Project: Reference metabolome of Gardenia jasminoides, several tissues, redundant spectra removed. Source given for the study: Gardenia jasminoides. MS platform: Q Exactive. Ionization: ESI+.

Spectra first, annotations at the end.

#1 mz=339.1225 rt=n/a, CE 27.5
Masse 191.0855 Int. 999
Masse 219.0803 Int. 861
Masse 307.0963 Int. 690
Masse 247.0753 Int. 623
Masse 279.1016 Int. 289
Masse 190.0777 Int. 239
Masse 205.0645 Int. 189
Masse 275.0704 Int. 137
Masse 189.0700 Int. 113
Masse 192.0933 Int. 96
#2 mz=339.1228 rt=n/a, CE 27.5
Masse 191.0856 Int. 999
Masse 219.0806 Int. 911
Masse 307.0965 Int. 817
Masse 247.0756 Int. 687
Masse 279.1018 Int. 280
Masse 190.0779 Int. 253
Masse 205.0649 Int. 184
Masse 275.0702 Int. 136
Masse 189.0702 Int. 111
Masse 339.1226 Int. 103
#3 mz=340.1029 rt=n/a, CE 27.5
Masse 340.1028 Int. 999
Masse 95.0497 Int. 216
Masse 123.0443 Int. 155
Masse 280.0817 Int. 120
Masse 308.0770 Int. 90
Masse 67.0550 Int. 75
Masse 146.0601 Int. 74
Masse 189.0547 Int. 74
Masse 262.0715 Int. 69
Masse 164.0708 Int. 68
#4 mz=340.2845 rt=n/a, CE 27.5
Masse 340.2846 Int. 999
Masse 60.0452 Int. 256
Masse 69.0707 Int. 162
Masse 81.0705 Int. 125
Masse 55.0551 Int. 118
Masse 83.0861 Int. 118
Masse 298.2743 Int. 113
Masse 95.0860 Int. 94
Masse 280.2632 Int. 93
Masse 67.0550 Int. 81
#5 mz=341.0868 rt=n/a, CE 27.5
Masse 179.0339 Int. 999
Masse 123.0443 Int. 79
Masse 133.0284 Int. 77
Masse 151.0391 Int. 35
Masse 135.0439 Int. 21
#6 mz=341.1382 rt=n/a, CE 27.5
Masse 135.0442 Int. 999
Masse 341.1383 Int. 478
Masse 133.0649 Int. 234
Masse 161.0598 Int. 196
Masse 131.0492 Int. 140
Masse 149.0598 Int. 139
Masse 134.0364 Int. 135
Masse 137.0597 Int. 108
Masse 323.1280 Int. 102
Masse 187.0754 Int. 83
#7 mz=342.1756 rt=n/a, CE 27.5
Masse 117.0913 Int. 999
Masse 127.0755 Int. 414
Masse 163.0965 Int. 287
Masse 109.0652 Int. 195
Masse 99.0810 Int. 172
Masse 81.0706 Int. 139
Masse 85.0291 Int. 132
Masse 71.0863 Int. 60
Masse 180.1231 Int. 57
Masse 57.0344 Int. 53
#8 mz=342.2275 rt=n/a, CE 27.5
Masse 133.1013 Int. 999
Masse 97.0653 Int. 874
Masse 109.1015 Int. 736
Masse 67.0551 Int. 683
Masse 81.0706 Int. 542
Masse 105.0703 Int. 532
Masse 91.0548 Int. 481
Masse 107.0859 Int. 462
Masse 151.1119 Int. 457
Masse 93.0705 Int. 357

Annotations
1 (339.1225): Ion formula C20H19O5+; adduct and structure open.
2 (339.1228): Ion formula C20H19O5+; adduct and structure open.
3 (340.1029): Ion formula C15H18NO8+; adduct and structure open.
4 (340.2845): Ion formula C20H38NO3+; adduct and structure open.
5 (341.0868): Level 2: Esculin | C15H16O9 | [M+H]+ | O=c1ccc2cc(OC3OC(CO)C(O)C(O)C3O)c(O)cc2o1 The isomer Cichoriin (O=c1ccc2cc(O)c(OC3OC(CO)C(O)C(O)C3O)cc2o1) fits about as well.
6 (341.1382): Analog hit: Knemolic acid B | O=C(O)c1c(O)cccc1CCCCCCc1ccc2c(c1)OCO2 | [M+H-H2O]+ | delta +15.9949 | +O. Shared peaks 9, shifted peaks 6. Ion formula C20H21O5+. Treat the relationship as a lead only.
7 (342.1756): C13H28NO9+; most likely C13H24O9 as [M+NH4]+. No structure assigned. Likely class: Fatty Acyls.
8 (342.2275): C18H32NO5+; most likely C18H28O5 as [M+NH4]+. No structure assigned.
